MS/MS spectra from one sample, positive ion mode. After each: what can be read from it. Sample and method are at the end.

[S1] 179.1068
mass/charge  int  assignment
55.0179  3
55.9344  18
65.0386  3
78.0464  3
79.0542  7  C6H7+
80.0620  4
91.0542  63  C7H7+
93.0698  11  C7H9+
95.0491  21  C6H7O+
103.0542  5  C8H7+
104.0620  11  C8H8+•
105.0698  8  C8H9+
107.0491  27  C7H7O+
108.0569  16  C7H8O+•
109.0648  8  C7H9O+
115.0542  8  C9H7+
116.0620  3
117.0699  14  C9H9+
119.0492  5  C8H7O+
119.0856  3
121.0648  36  C8H9O+
123.0440  6  C7H7O2+
124.0519  8
131.0493  8  C9H7O+
132.0570  11  C9H8O+•
133.0648  8  C9H9O+
135.0441  9  C8H7O2+
136.0520  28  C8H8O2+•
138.0676  23  C8H10O2+•
139.0755  5  C8H11O2+
147.0442  8
147.0805  15  C10H11O+
148.0883  13  C10H12O+•
149.0598  17  C9H9O2+
151.0755  100  C9H11O2+
164.0833  15  C10H12O2+•
-> Likely formula C11H14O2 ([M+H]+, ion C11H15O2+). Retention 9.6 min.
Ranked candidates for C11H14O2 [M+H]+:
Methyl isoeugenol, CC=Cc1ccc(OC)c(OC)c1 (28%)
other (72%)

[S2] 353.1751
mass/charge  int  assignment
120.9088  2
121.0642  3
122.9959  1
133.0646  3
135.0439  3
136.0519  17  C8H8O2+•
150.0674  3
151.0755  100  C9H11O2+
163.0757  3
165.0913  14  C10H13O2+
177.0914  2
184.0891  2
196.9969  1
200.0827  3
215.1071  53  C14H15O2+
248.1943  2
307.1318  2
322.1575  2
338.1487  2
-> Composition C22H25O4+; not identified further. Retention 9.9 min.

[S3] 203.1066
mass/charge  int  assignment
55.0178  2
55.9341  2
79.0539  5  C6H7+
81.0698  4
91.0539  4  C7H7+
93.0695  2
95.0854  6  C7H11+
105.0696  8  C8H9+
115.0540  14  C9H7+
117.0699  3
119.0853  5  C9H11+
127.0539  2
128.0618  100  C10H8+•
129.0697  5  C10H9+
131.0489  3
133.1005  3
137.0598  2
141.0700  4
142.0772  2
143.0497  3
143.0855  75  C11H11+
144.0572  2
145.0646  11  C10H9O+
147.0439  2
147.1173  2
153.0697  2
159.0442  5  C10H7O2+
160.0519  9
160.0874  2
161.0588  2
171.0806  17  C12H11O+
172.0885  2
173.0596  5  C11H9O2+
174.0676  15  C11H10O2+•
175.0756  6  C11H11O2+
188.0834  10
-> Composition C13H15O2+; not identified further. Possibly formed in the source. Retention 9.6 min.

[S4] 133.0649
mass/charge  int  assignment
51.0228  6  C4H3+
53.0384  5  C4H5+
55.0177  11  C3H3O+
59.9301  4
65.0384  31  C5H5+
77.0384  19  C6H5+
79.0540  100  C6H7+
86.9410  1
89.0017  12
91.0539  5  C7H7+
95.0489  69  C6H7O+
98.0069  5
99.9491  2
100.9565  3
103.0539  48  C8H7+
105.0445  3
105.0696  91  C8H9+
111.0440  2
115.0539  3
117.9594  23
118.9593  2
133.0650  4  C9H9O+ (precursor)
-> Composition C9H9O+; not identified further. Possibly formed in the source. Retention 9.8 min.

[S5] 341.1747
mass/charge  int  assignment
95.0490  3
105.0697  18  C8H9+
107.0486  4
109.0649  6  C7H9O+
119.0492  3
122.0003  2
123.0437  4  C7H7O2+
125.0593  4
131.0493  4
133.0285  31  C8H5O2+
133.0649  30  C9H9O+
135.0442  4  C8H7O2+
137.0598  70  C8H9O2+
138.0635  3
145.0656  4
147.0445  8  C9H7O2+
151.0754  10  C9H11O2+
152.0792  3
153.0546  14  C8H9O3+
163.0750  13  C10H11O2+
164.0800  12
165.0551  44  C9H9O3+
165.0914  100  C10H13O2+
166.0588  4
167.0595  3
171.0815  3
177.0552  22  C10H9O3+
187.0759  3
188.0845  4
189.0880  4
190.0892  4
240.2334  7
-> Likely formula C21H24O4 ([M+H]+, ion C21H25O4+). Retention 9.8 min.

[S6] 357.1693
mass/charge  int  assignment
91.0542  11  C7H7+
103.0542  11  C8H7+
119.0492  9  C8H7O+
131.0492  14  C9H7O+
133.0648  25  C9H9O+
137.0597  100  C8H9O2+
145.0648  9  C10H9O+
151.0754  98  C9H11O2+
161.0598  15  C10H9O2+
162.0676  24  C10H10O2+•
163.0755  14  C10H11O2+
165.0912  32  C10H13O2+
167.0704  48  C9H11O3+
171.0806  15  C12H11O+
173.0963  9  C12H13O+
175.0755  13  C11H11O2+
176.0834  14  C11H12O2+•
178.0627  10
179.0704  33  C10H11O3+
181.0861  19  C10H13O3+
189.0912  9  C12H13O2+
192.0781  38  C11H12O3+•
193.0860  24  C11H13O3+
194.0938  16  C11H14O3+•
201.0909  18  C13H13O2+
202.0988  27  C13H14O2+•
203.1066  14  C13H15O2+
205.0860  10  C12H13O3+
218.0941  42  C13H14O3+•
233.1176  16  C14H17O3+
269.0810  27  C16H13O4+
273.1125  13  C16H17O4+
284.1046  9
285.1123  9  C17H17O4+
301.1071  37  C17H17O5+
316.1305  51  C18H20O5+•
-> Composition C21H25O5+; not identified further. Retention 9.6 min.

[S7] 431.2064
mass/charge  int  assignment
105.0700  5  C8H9+
121.0647  10  C8H9O+
133.0650  5  C9H9O+
135.0805  15  C9H11O+
137.0596  6  C8H9O2+
138.0677  4
139.0764  2
146.0728  7
148.0522  3
151.0754  21  C9H11O2+
154.0625  10  C8H10O3+•
161.0598  4
162.0678  10
163.0754  30  C10H11O2+
164.0825  4
165.0549  21  C9H9O3+
165.0910  8  C10H13O2+
166.0581  8
167.0705  17  C9H11O3+
176.0827  3
177.0911  14  C11H13O2+
179.0705  51  C10H11O3+
180.0781  45  C10H12O3+•
181.0879  2
191.1067  11  C12H15O2+
192.0782  6
192.1103  7
193.0857  6  C11H13O3+
194.0938  6
195.1014  100  C11H15O3+
202.0991  3
218.0956  4
219.1011  3
283.0958  2
315.1223  3
330.1451  5
-> Composition C24H31O7+; not identified further. Retention 9.9 min.

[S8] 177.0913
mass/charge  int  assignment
53.9390  7
55.9343  33
65.0387  4
72.9369  5
77.0385  5  C6H5+
78.0463  3
79.0540  7  C6H7+
90.9477  7
91.0540  89  C7H7+
93.0697  7  C7H9+
94.8997  6
95.0490  12  C6H7O+
102.0463  6
103.0540  52  C8H7+
104.0620  8
105.0696  6  C8H9+
106.0414  3
107.0489  6  C7H7O+
109.0647  7  C7H9O+
115.0541  43  C9H7+
116.0619  11  C9H8+•
117.0698  36  C9H9+
119.0491  20  C8H7O+
119.0850  4
121.0647  75  C8H9O+
131.0491  77  C9H7O+
132.0567  4
133.0648  19  C9H9O+
134.0721  8
145.0647  12  C10H9O+
146.0726  100  C10H10O+•
147.0440  7  C9H7O2+
147.0809  5  C10H11O+
161.0600  4  C10H9O2+
162.0675  10
177.0912  8  C11H13O2+ (precursor)
-> Composition C11H13O2+; not identified further. Retention 9.9 min.

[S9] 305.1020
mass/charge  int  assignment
65.0389  1
67.0545  6  C5H7+
77.0390  3
79.0547  1
95.0496  19  C6H7O+
105.0340  100  C7H5O+
111.0448  1
123.0447  13  C7H7O2+
-> Composition C16H17O6+; not identified further. Retention 9.6 min.
Ranked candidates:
cleistodiendiol, CC(=O)OC1C=CC(O)C(O)C1=COC(=O)c1ccccc1 as [M+H]+ (8%)
CC(=O)OC1C=CC(O)C(O)C1(O)COC(=O)c1ccccc1 as [M+H-H2O]+ (3%)
CC(=O)OC1C=CC(O)C(O)(COC(=O)c2ccccc2)C1O as [M+H-H2O]+ (3%)
other (86%)

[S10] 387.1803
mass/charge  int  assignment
121.0648  8  C8H9O+
133.0648  24  C9H9O+
137.0597  5  C8H9O2+
139.0754  6  C8H11O2+
151.0754  8  C9H11O2+
152.0469  9
159.0806  5  C11H11O+
161.0599  15  C10H9O2+
162.0676  13  C10H10O2+•
165.0912  13  C10H13O2+
166.0626  18  C9H10O3+•
167.0704  100  C9H11O3+
173.0600  5  C11H9O2+
173.0963  17  C12H13O+
175.0755  6  C11H11O2+
176.0835  16  C11H12O2+•
177.0549  14  C10H9O3+
178.0628  25  C10H10O3+•
179.0705  15  C10H11O3+
181.0861  71  C10H13O3+
187.0756  11  C12H11O2+
192.0782  53  C11H12O3+•
193.0861  20  C11H13O3+
194.0939  8
195.1015  5  C11H15O3+
201.0911  34  C13H13O2+
202.0989  33  C13H14O2+•
203.0704  7  C12H11O3+
205.0860  13  C12H13O3+
218.0942  32  C13H14O3+•
233.1177  27  C14H17O3+
271.0975  5
299.0919  12  C17H15O5+
313.1075  10  C18H17O5+
331.1181  10  C18H19O6+
346.1420  5
-> Composition C22H27O6+; not identified further. Retention 9.6 min.

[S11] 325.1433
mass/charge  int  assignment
79.0541  7  C6H7+
91.0541  18  C7H7+
93.0698  9  C7H9+
103.0540  10  C8H7+
105.0697  25  C8H9+
107.0490  14  C7H7O+
119.0491  6  C8H7O+
119.0854  7  C9H11+
121.0648  10  C8H9O+
131.0490  9  C9H7O+
133.0647  26  C9H9O+
137.0597  99  C8H9O2+
145.0648  8  C10H9O+
146.0725  7
147.0440  21  C9H7O2+
147.0804  8  C10H11O+
148.0518  37  C9H8O2+•
149.0597  11  C9H9O2+
151.0754  24  C9H11O2+
154.1226  7
160.0518  8
161.0597  41  C10H9O2+
161.0960  21  C11H13O+
174.0675  9
189.0910  36  C12H13O2+
201.0908  11  C13H13O2+
224.0833  8
233.0962  11  C17H13O+
241.0861  28  C15H13O3+
250.0989  7
256.1094  8
265.1226  10  C18H17O2+
269.0808  51  C16H13O4+
284.1044  100  C17H16O4+•
293.1173  10  C19H17O3+
310.1198  10
-> Composition C20H21O4+; not identified further. Retention 9.6 min.

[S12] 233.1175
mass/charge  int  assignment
79.0543  5  C6H7+
91.0542  8  C7H7+
93.0699  11  C7H9+
95.0492  4
103.0543  12  C8H7+
105.0700  6  C8H9+
115.0544  4  C9H7+
117.0700  8  C9H9+
121.0649  73  C8H9O+
128.0623  4
129.0699  5  C10H9+
130.0778  10  C10H10+•
131.0493  5  C9H7O+
133.0650  5  C9H9O+
141.0701  8  C11H9+
145.0651  6  C10H9O+
145.1015  9  C11H13+
149.0599  19  C9H9O2+
149.0963  4  C10H13O+
158.0728  39  C11H10O+•
159.0807  24  C11H11O+
161.0598  7  C10H9O2+
173.0965  46  C12H13O+
174.0678  6
174.1043  6
175.0758  11  C11H11O2+
176.0831  4
177.0550  100  C10H9O3+
186.0678  5
187.0757  36  C12H11O2+
189.0551  7  C11H9O3+
192.0783  49  C11H12O3+•
201.0913  20  C13H13O2+
202.0991  55  C13H14O2+•
203.0705  20  C12H11O3+
218.0943  9
-> Composition C14H17O3+; not identified further. May be an in-source fragment of S6. Retention 9.6 min.

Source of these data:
Organism or sample type: Piper
Instrument: Orbitrap ID-X
Preparation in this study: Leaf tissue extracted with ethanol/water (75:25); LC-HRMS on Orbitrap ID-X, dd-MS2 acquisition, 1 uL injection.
Extract: ethanol/water 75:25
Method: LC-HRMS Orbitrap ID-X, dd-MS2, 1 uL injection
Material: leaf
Dataset: Piper Plants LC-HRMS Screening
